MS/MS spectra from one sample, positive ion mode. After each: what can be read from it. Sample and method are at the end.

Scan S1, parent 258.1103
strong (>30%): 104.1077 [C5H14NO+ choline] 125.0001 [C2H6O4P+] 184.0734
medium (5-30%): 98.9848 [H4O4P+] 140.0704 185.0785 258.1092 [precursor]
weak (<5%): 105.1114 143.0111 166.0628 [C5H13NO3P+ (piece *P(=O)([O-])OCC[N+](C)(C)C)]
Call: Neutral formula C8H20NO6P ([M+H]+); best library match Glycero-3-phosphocholine, SMILES C[N+](C)(C)CCOP(=O)([O-])OCC(O)CO. RT 15 s.

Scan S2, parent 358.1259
strong (>30%): 184.0741
medium (5-30%): 104.1080 [C5H14NO+] 125.0005 [C2H6O4P+] 185.0730
weak (<5%): 101.0237 [C4H5O3+] 210.8731 236.1361 293.2227
Call: C12H25NO9P+; most likely C12H24NO9P as [M+H]+. No structure assigned. Likely class: Glycerophospholipids. RT 22 s.

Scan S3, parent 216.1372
strong (>30%): 168.0808 [C12H10N+ loss of C2H8O] 198.1284 [C14H16N+ loss of H2O]
medium (5-30%): 156.0832 169.0877 182.0965 [C13H12N+ loss of CH6O] 199.1304
weak (<5%): 95.0185 111.0498 143.0485 157.0013 157.0671 170.0995 171.1000 176.1430 183.1083 186.0941 192.9537 194.9454 198.9956
Call: C14H18NO+; most likely C14H17NO as [M+H]+. No structure assigned. RT 189 s.

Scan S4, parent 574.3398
strong (>30%): 377.2836 [C27H37O+] 502.2990 [C29H44NO4S+ loss of H8O4] 503.3024
medium (5-30%): 126.0218 [C2H8NO3S+] 145.1009 [C11H13+] 157.1013 [C12H13+] 159.1162 [C12H15+] 197.1309 211.1490 [C16H19+] 223.1478 [C17H19+] 225.1635 [C17H21+] 250.1113 [C10H20NO4S+] 251.1790 [C19H23+] 253.1945 [C19H25+] 269.1911 [C19H25O+] 295.2064 [C21H27O+] 349.2883 [C26H37+] 378.2875 395.2931 504.3000 [C25H46NO7S+ loss of C4H6O] 520.3098 [C29H46NO5S+ loss of 3 H2O] 521.3137
Call: C29H52NO8S+; most likely C29H51NO8S as [M+H]+. No structure assigned. Likely class: Steroids and steroid derivatives. RT 241 s.

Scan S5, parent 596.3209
strong (>30%): 148.0040 184.0735 524.2797
medium (5-30%): 399.2632 417.2729 525.2838 526.2816 542.2897 543.2922 560.3005 561.3015 578.3099 594.2791 596.3217 [precursor]
weak (<5%): 150.0024 398.2847 [C24H41NNaS+] 451.2859 544.3002 558.2814 573.2424 579.3163
Call: C29H51NO8S, [M+Na]+: C1C2C(C(O)CC3CC(O)CCC32C)C2CCC(C(C)CCC(O)C(C)C(=O)NCCS(=O)(=O)O)C2(C)C1O or an isomer (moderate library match). RT 242 s.

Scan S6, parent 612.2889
strong (>30%): 184.0732 612.2878 [precursor]
medium (5-30%): 104.1080 [C5H14NO+] 148.0059 [CH4F2NO5+] 185.0780 594.2764 [C33H38F2N3O5+ loss of H2O] 595.2719 610.2691
weak (<5%): 125.0035 253.1906 [C14H25N2O2+] 451.2836 488.3073 518.1843 540.2460 [C33H32F2N3O2+ loss of H8O4] 540.2785 553.1998 559.2856 574.2774 575.2432 576.2712 592.2612 593.2906
Call: Ion C33H40F2N3O6+; neutral C33H39F2N3O6, RDBE 15; structure open. RT 245 s.

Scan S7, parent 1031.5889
strong (>30%): 462.2666 [C26H40NO4S+] 480.2774 498.2880
medium (5-30%): 337.2520 463.2701 464.2682 481.2809 499.2914 516.2987
weak (<5%): 338.2549 482.2784 1031.5941 [precursor]
Call: The ion is C52H91N2O14S2+. RT 251 s.

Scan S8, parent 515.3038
strong (>30%): 145.1006 [C11H13+] 157.1028 159.1158 171.1171 [C13H15+] 197.1351 [C12H21S+] 199.1484 [C15H19+] 253.1968 363.3054 381.3138 415.3204 [C27H43O3+ loss of H4O4S] 461.2720 [C27H41O4S+ loss of 3 H2O] 462.2729 479.2844 [C27H43O5S+ loss of 2 H2O] 480.2867
medium (5-30%): 143.0851 [C11H11+] 147.1161 [C11H15+] 161.1322 [C12H17+] 226.1627 229.1579 [C16H21O+] 252.1839 255.2108 [C19H27+] 382.3214
Call: The ion is C27H47O7S+. Likely class: Steroids and steroid derivatives. RT 261 s.

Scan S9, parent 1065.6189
strong (>30%): 461.2703 [C30H37O4+] 479.2821 480.2867 497.2950
medium (5-30%): 184.0710 381.3148 [C27H41O+] 397.3087 399.3223 415.3234 [C24H47O3S+] 417.3321 418.3376 462.2767 [C30H38O4+•] 476.2796 481.2895 498.2918 [C37H38O+•] 499.2900 518.2979 [C40H38+•] 520.3083 531.2978 536.3067 538.3176 554.3086
Call: The ion is C54H97O16S2+. Likely class: Steroids and steroid derivatives. RT 261 s.
Candidates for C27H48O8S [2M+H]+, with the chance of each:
  CC(CCCC(C)C1CCC2C3C(O)CC4CC(O)C(O)CC4(C)C3CC(O)C12C)COS(=O)(=O)O (in silico) 7%
  CC(CCCC(C)C1CC(O)C2C3CC(O)C4(O)CC(O)CCC4(C)C3CCC12C)COS(=O)(=O)O 4%
  something else 89%

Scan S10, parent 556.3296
strong (>30%): 395.2944 [C27H39O2+] 502.2979 [C29H44NO4S+ loss of 3 H2O] 520.3082 [C29H46NO5S+ loss of 2 H2O]
medium (5-30%): 126.0218 [C2H8NO3S+] 145.1012 [C11H13+] 159.1165 [C12H15+] 184.0731 213.1638 [C16H21+] 239.1794 [C18H23+] 250.1106 [C10H20NO4S+] 251.1793 [C19H23+] 253.1949 [C19H25+] 269.1900 [C19H25O+] 367.2992 [C26H39O+] 377.2830 [C27H37O+] 378.2866 393.2786 [C27H37O2+] 396.2973 413.3040 [C27H41O3+] 503.3019 518.2921 521.3120
Call: The ion is C29H50NO7S+. Likely class: Steroids and steroid derivatives. RT 262 s.
Candidates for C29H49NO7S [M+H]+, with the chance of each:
  CC(CCCC(C)C1CCC2C3C(O)CC4CC(=O)CCC4(C)C3CC(O)C12C)C(=O)NCCS(=O)(=O)O (in silico) 10%
  something else 90%

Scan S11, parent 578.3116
strong (>30%): 148.0039 521.3118 542.2907 560.3013 [C29H47NNaO6S+ loss of H2O] 578.3124 [precursor]
medium (5-30%): 184.0735 253.1954 254.2004 378.2863 417.2751 418.2792 434.3035 435.2881 436.2888 452.3113 453.2978 [C27H42NaO4+] 454.3007 503.2981 520.3119 522.3090 543.2938 561.3044
Call: Level 3: related to the [M+Na]+ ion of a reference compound, CC(C=CC(=O)NCCS(=O)(=O)O)C1CCC2C3C(O)C(O)C4CC(O)CCC4(C)C3CCC12C, with +C3H6 (+42.0470 Da). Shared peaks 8, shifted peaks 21. Likely C29H49NO7S, observed as [M+Na]+. The scaffold is a hypothesis. RT 265 s.

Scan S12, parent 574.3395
strong (>30%): 520.3086 [C29H46NO5S+ loss of 3 H2O] 521.3117
medium (5-30%): 126.0221 [C2H8NO3S+] 145.1011 [C11H13+] 159.1170 [C12H15+] 199.1479 [C15H19+] 213.1631 [C16H21+] 227.1788 [C17H23+] 236.0592 [C8H14NO5S+] 241.1944 [C18H25+] 251.1792 253.1950 [C19H25+] 255.2101 [C19H27+] 319.2422 367.2997 377.2833 [C27H37O+] 500.2835 501.2858 502.2973 [C29H44NO4S+ loss of H8O4] 518.2933 519.2967 522.3107
Call: [M+H]+ of C29H51NO8S; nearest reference CC(CCC(O)C(C)C(=O)NCCS(=O)(=O)O)C1CCC2C3C(O)CC4CC(O)CCC4(C)C3CC(O)C12C, or a close isomer. RT 266 s.

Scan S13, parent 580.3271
strong (>30%): 148.0037 526.2947 544.3057
medium (5-30%): 184.0721 379.2993 400.2973 504.3148 [C29H46NO4S+ loss of H5NaO3] 505.3167 506.3158 [C25H48NO7S+ loss of C4H3Na] 527.2980 528.2979 545.3083 562.3172 [C29H49NNaO6S+ loss of H2O] 563.3201 578.2784 580.3206
weak (<5%): 149.9997 401.2841 [C24H42NaOS+] 507.3175 546.3087 560.2709
Call: Level 3: related to the [M+Na]+ ion of (((3a,7a,14a)-3,7,14-trihydroxy-24-oxocholan-24-yl)amino)ethanesulfonic acid, CC(CCC(=O)NCCS(=O)(=O)O)C1CCC2(O)C3C(O)CC4CC(O)CCC4(C)C3CCC12C, with +C3H6 (+42.0470 Da). (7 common, 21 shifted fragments) Formula C29H51NO7S, [M+Na]+. Treat the relationship as a lead only. RT 276 s.

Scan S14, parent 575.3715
strong (>30%): 504.3134 [C29H46NO4S+ loss of H9NO3] 505.3156
medium (5-30%): 126.0215 [C2H8NO3S+] 145.1017 [C11H13+] 159.1169 [C12H15+] 213.1639 [C16H21+] 227.1794 [C17H23+] 241.1952 [C18H25+] 250.1108 [C10H20NO4S+] 253.1938 379.2986 380.3020 506.3163 522.3265 [C29H48NO5S+ loss of 2 H2O + NH3]
weak (<5%): 184.0723 199.1478 255.2109 [C19H27+] 269.1889 281.2250 523.3241
Call: C29H55N2O7S+; most likely C29H51NO7S as [M+NH4]+. No structure assigned. Likely class: Steroids and steroid derivatives. RT 278 s.
Candidates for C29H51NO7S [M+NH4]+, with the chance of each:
  CC(CCCC(C)C1CCC2C3C(O)CC4CC(O)CCC4(C)C3CC(O)C12C)C(=O)NCCS(=O)(=O)O 47%
  something else 53%

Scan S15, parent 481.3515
strong (>30%): 145.1012 [C11H13+] 184.0733 211.1488 [C16H19+] 253.1944 [C19H25+] 255.2110 [C19H27+] 271.2061 409.3100 [C28H41O2+ loss of H8O4]
medium (5-30%): 95.0872 143.0839 155.1070 159.1168 [C12H15+] 161.1313 171.1161 [C13H15+] 199.1485 [C15H19+] 213.1638 [C16H21+] 225.1640 [C17H21+] 227.1807 254.2006 283.2437 395.2948 410.3141 427.3185
Call: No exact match. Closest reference: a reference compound, CC(CCC(O)CCO)C1CCC2C3C(O)CC4CC(O)CCC4(C)C3CC(O)C12C ([M+H]+ 439.3418), shifted by +42.0106 (+C2H2O). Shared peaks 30, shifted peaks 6. Formula C28H48O6, [M+H]+. The link is tentative. RT 298 s.

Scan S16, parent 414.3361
strong (>30%): 145.1014 [C11H13+] 159.1166 [C12H15+] 199.1481 [C15H19+] 213.1633 [C16H21+] 227.1792 [C17H23+] 241.1947 [C18H25+] 253.1949 [C19H25+] 255.2102 [C19H27+] 379.2993 [C27H39O+ loss of H2O + NH3] 396.3254 [C27H42NO+ loss of H2O]
medium (5-30%): 133.1016 [C10H13+] 142.1232 147.1167 [C11H15+] 157.1010 [C12H13+] 161.1328 [C12H17+] 171.1165 [C13H15+] 173.1325 [C13H17+] 185.1325 [C14H17+] 187.1479 [C14H19+] 201.1632 [C15H21+] 281.2259 [C21H29+] 397.3291
Call: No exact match. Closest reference: Anhydroscymnol, CC(CCC1OCC1CO)C1CCC2C3C(O)CC4CC(O)CCC4(C)C3CC(O)C12C ([M+H-2H2O]+ 415.3207), shifted by -0.9840 (+HN -O). (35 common, 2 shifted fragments) That gives C27H44NO2+. Suggests O replaced by NH (such as acid to amide). Treat the relationship as a lead only. RT 309 s.

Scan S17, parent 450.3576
strong (>30%): 142.1231 145.1009 [C11H13+] 159.1173 [C12H15+] 213.1638 [C16H21+] 227.1793 [C17H23+] 241.1947 253.1954 379.2995 [C27H39O+ loss of H9NO3] 396.3258 [C27H42NO+ loss of 3 H2O] 397.3285
medium (5-30%): 133.1013 [C10H13+] 147.1165 [C11H15+] 157.1018 [C12H13+] 161.1322 [C12H17+] 171.1171 [C13H15+] 173.1323 [C13H17+] 187.1481 [C14H19+] 199.1480 [C15H19+] 201.1643 [C15H21+] 255.2099 281.2276 380.3019
Call: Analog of Anhydroscymnol (CC(CCC1OCC1CO)C1CCC2C3C(O)CC4CC(O)CCC4(C)C3CC(O)C12C); mass difference -0.9840, +HN -O. 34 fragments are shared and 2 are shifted. So [M+H]+ of C27H47NO4. Reads as O replaced by NH (such as acid to amide). The formula is firmer than the structure. RT 310 s.

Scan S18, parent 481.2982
strong (>30%): 107.0860 [C8H11+] 145.1011 [C11H13+] 147.1167 [C11H15+] 159.1171 [C12H15+] 173.1324 [C13H17+] 213.1643 [C16H21+] 255.2111 [C19H27+] 355.1924 365.3205 369.2091 383.3308 [C27H43O+ loss of H2O4S] 463.2872 [C27H43O4S+ loss of H2O]
medium (5-30%): 119.0856 [C9H11+] 133.1005 [C10H13+] 161.1319 [C12H17+] 199.1477 [C15H19+] 215.1793 [C16H23+] 227.1779 384.3330 401.3421 [C27H45O2+ loss of SO3] 464.2896 481.2958 [precursor]
Call: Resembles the [M+H-2H2O]+ spectrum of a known compound (CC(CCCC(C)(O)COS(=O)(=O)O)C1CCC2C3C(O)CC4CC(O)CCC4(C)C3CC(O)C12C, m/z 497.2931); the precursor differs by -O. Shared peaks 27, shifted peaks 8. That gives C27H45O5S+. The link is tentative. RT 312 s.

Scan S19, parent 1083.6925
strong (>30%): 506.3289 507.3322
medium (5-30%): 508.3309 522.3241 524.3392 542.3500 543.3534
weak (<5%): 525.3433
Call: The ion is C58H103N2O12S2+. Likely class: Steroids and steroid derivatives. RT 314 s.
Candidates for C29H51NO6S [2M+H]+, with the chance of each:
  3alpha,7alpha-dihydroxy-5beta-cholestan-26-oyl taurine, CC(CCCC(C)C1CCC2C3C(O)CC4CC(O)CCC4(C)C3CCC12C)C(=O)NCCS(=O)(=O)O 30%
  something else 70%

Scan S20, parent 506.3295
strong (>30%): 126.0227 [C2H8NO3S+] 135.1163 [C10H15+] 147.1166 [C11H15+] 149.1324 [C11H17+] 161.1327 [C12H17+] 173.1321 [C13H17+] 175.1475 [C13H19+] 201.1635 [C15H21+] 215.1793 [C16H23+] 229.1942 243.2110 [C18H27+] 250.1096 381.3145 [C27H41O+] 506.3283 [precursor]
medium (5-30%): 121.1013 [C9H13+] 133.1015 [C10H13+] 145.1021 [C11H13+] 159.1177 [C12H15+] 187.1496 255.2093 257.2261 [C19H29+] 382.3196
Call: C29H48NO4S+; most likely C29H51NO6S as [M+H-2H2O]+. No structure assigned. Likely class: Steroids and steroid derivatives. RT 316 s.
Candidates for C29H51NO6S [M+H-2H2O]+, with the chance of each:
  3alpha,7alpha-dihydroxy-5beta-cholestan-26-oyl taurine, CC(CCCC(C)C1CCC2C3C(O)CC4CC(O)CCC4(C)C3CCC12C)C(=O)NCCS(=O)(=O)O 48%
  something else 52%

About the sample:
Organism listed for the study: Chordata
Mass spectrometer: maXis
Sample metadata: method: C18 reverse phase, ESI positive, maXis Impact HD; health: no disease reported; animal group: reptile; material: feces (bile acid extract); extract: methanol (100%)
Project: TEST Bile Acids
